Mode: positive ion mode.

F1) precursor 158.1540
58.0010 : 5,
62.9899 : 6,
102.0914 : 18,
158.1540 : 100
Likely formula C9H19NO ([M+H]+, ion C9H20NO+). Eluted at 29.1 min.
Assigned peaks: 158.1540 precursor | 102.0914 C5H12NO+ (loss of C4H8)

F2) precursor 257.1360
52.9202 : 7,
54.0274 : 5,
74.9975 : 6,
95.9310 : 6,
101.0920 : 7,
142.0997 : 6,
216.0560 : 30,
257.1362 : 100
No annotation. Eluted at 29.2 min.

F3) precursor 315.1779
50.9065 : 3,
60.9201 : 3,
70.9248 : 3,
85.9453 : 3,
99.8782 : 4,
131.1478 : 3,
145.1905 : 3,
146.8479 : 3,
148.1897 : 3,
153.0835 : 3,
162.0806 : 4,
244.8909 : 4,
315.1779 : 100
Unassigned. Eluted at 29.3 min.

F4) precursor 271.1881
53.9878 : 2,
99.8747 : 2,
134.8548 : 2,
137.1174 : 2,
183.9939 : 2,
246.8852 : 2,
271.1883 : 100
Not annotated. Eluted at 29.3 min.

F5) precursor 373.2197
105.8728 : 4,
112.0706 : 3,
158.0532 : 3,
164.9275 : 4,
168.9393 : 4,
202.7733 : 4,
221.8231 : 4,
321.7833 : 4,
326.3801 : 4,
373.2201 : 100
Unassigned. Eluted at 29.3 min.

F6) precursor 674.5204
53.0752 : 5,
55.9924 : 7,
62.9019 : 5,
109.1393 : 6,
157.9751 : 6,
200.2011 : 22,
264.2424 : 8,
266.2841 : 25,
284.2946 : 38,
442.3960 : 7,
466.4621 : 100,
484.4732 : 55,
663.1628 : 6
Likely formula C37H71NO9 ([M+H]+, ion C37H72NO9+). Likely class: Sphingolipids. Eluted at 29.3 min.
Assigned peaks: 484.4732 C30H62NO3+ (loss of C7H10O6) | 466.4621 C30H60NO2+ | 284.2946 C18H38NO+ | 266.2841 C18H36N+ | 200.2011 C12H26NO+

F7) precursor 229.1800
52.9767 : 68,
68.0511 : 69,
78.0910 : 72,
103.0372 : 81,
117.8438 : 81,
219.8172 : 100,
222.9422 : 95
Not annotated. Eluted at 29.5 min.

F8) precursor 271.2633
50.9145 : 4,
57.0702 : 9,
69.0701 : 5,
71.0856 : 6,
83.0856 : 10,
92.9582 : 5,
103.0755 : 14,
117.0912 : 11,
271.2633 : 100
Likely formula C17H34O2 ([M+H]+, ion C17H35O2+). Eluted at 30.1 min.
Assigned peaks: 271.2633 precursor | 117.0912 C6H13O2+ (loss of C11H22) | 103.0755 C5H11O2+ (loss of C12H24) | 83.0856 C6H11+ (loss of C11H24O2) | 71.0856 C5H11+ | 69.0701 C5H9+ | 57.0702 C4H9+

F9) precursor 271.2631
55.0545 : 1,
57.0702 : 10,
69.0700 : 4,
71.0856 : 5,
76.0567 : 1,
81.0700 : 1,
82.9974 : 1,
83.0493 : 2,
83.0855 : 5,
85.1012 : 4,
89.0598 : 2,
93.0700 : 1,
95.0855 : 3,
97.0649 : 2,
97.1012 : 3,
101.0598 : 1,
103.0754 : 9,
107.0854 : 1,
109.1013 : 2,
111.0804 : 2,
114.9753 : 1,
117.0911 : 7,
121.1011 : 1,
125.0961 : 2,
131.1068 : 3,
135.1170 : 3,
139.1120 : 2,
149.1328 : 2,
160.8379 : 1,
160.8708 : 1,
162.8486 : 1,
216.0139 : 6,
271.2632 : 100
Likely formula C17H34O2 ([M+H]+, ion C17H35O2+). Likely class: Fatty Acyls. Eluted at 30.4 min.
Assigned peaks: 271.2632 precursor | 149.1328 C11H17+ (loss of C6H18O2) | 139.1120 C9H15O+ (loss of C8H20O) | 135.1170 C10H15+ (loss of C7H20O2) | 131.1068 C7H15O2+ (loss of C10H20) | 125.0961 C8H13O+ (loss of C9H22O) | 121.1011 C9H13+ (loss of C8H22O2) | 117.0911 C6H13O2+ (loss of C11H22) | 111.0804 C7H11O+ (loss of C10H24O) | 109.1013 C8H13+ (loss of C9H22O2) | 107.0854 C8H11+ (loss of C9H24O2) | 103.0754 C5H11O2+ (loss of C12H24) | 101.0598 C5H9O2+ (loss of C12H26) | 97.1012 C7H13+ (loss of C10H22O2) | 97.0649 C6H9O+ (loss of C11H26O) | 95.0855 C7H11+ (loss of C10H24O2) | 93.0700 C7H9+ (loss of C10H26O2) | 85.1012 C6H13+ (loss of C11H22O2) | 83.0855 C6H11+ (loss of C11H24O2) | 83.0493 C5H7O+ (loss of C12H28O) | 81.0700 C6H9+ (loss of C11H26O2) | 71.0856 C5H11+ | 69.0700 C5H9+ | 57.0702 C4H9+ | 55.0545 C4H7+
Possible structures for C17H34O2 [M+H]+ (probability): Methyl hexadecanoate, CCCCCCCCCCCCCCCC(=O)OC, p=0.37 | none of these, p=0.63

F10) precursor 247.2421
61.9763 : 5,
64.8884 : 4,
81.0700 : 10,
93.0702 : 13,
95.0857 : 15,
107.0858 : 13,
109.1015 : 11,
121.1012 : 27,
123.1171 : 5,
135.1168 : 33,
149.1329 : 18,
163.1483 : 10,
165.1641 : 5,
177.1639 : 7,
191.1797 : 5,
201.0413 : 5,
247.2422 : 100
Composition C18H31+; not identified further. Eluted at 30.5 min.
Assigned peaks: 247.2422 precursor | 191.1797 C14H23+ (loss of C4H8) | 177.1639 C13H21+ (loss of C5H10) | 165.1641 C12H21+ (loss of C6H10) | 163.1483 C12H19+ (loss of C6H12) | 149.1329 C11H17+ (loss of C7H14) | 135.1168 C10H15+ (loss of C8H16) | 123.1171 C9H15+ (loss of C9H16) | 121.1012 C9H13+ (loss of C9H18) | 109.1015 C8H13+ (loss of C10H18) | 107.0858 C8H11+ (loss of C10H20) | 95.0857 C7H11+ (loss of C11H20) | 93.0702 C7H9+ (loss of C11H22) | 81.0700 C6H9+ (loss of C12H22)

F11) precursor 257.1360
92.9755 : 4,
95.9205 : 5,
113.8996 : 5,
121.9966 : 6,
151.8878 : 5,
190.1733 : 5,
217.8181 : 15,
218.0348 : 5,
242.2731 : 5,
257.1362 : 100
Unassigned. Eluted at 30.6 min.

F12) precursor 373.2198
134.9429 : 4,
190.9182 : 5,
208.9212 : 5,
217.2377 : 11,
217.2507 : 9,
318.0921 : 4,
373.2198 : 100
No confident match or formula. Eluted at 30.8 min.

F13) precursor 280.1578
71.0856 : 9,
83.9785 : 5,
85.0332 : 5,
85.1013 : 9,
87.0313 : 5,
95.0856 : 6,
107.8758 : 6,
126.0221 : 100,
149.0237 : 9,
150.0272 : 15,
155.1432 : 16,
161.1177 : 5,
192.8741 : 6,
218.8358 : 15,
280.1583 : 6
Likely formula C12H25NO4S ([M+H]+, ion C12H26NO4S+). Likely class: Fatty Acyls. Eluted at 30.9 min.
Assigned peaks: 280.1583 precursor | 161.1177 C8H17O3+ (loss of C4H9NOS) | 155.1432 C10H19O+ (loss of C2H7NO3S) | 126.0221 C2H8NO3S+ (loss of C10H18O) | 95.0856 C7H11+ (loss of C5H15NO4S) | 85.1013 C6H13+ (loss of C6H13NO4S) | 71.0856 C5H11+

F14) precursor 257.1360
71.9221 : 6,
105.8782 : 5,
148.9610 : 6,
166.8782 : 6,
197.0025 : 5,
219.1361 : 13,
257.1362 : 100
Unknown. Eluted at 31.3 min.

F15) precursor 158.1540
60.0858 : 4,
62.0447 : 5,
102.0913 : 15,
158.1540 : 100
Likely formula C9H19NO ([M+H]+, ion C9H20NO+). Eluted at 31.6 min.
Assigned peaks: 158.1540 precursor | 102.0913 C5H12NO+ (loss of C4H8)

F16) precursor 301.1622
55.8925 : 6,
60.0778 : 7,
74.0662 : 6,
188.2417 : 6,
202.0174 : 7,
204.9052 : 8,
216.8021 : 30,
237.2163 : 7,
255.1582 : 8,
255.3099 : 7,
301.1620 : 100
Unassigned. Eluted at 31.6 min.

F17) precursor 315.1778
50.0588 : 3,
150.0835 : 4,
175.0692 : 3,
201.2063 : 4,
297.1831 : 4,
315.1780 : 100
Unassigned. Eluted at 31.8 min.

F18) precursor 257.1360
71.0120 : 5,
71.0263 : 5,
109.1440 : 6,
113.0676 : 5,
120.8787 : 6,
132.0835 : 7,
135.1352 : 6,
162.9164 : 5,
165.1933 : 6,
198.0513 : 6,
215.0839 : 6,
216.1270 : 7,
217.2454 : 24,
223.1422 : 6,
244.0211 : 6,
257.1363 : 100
Unassigned. Eluted at 32.0 min.

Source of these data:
Source given for the study: environmental samples
Study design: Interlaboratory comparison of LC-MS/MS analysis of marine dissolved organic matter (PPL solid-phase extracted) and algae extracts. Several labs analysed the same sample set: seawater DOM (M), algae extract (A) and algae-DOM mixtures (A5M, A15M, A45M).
Extract: PPL solid-phase extraction
Method: laboratory 24
Material: algae extract 45% in marine DOM
Data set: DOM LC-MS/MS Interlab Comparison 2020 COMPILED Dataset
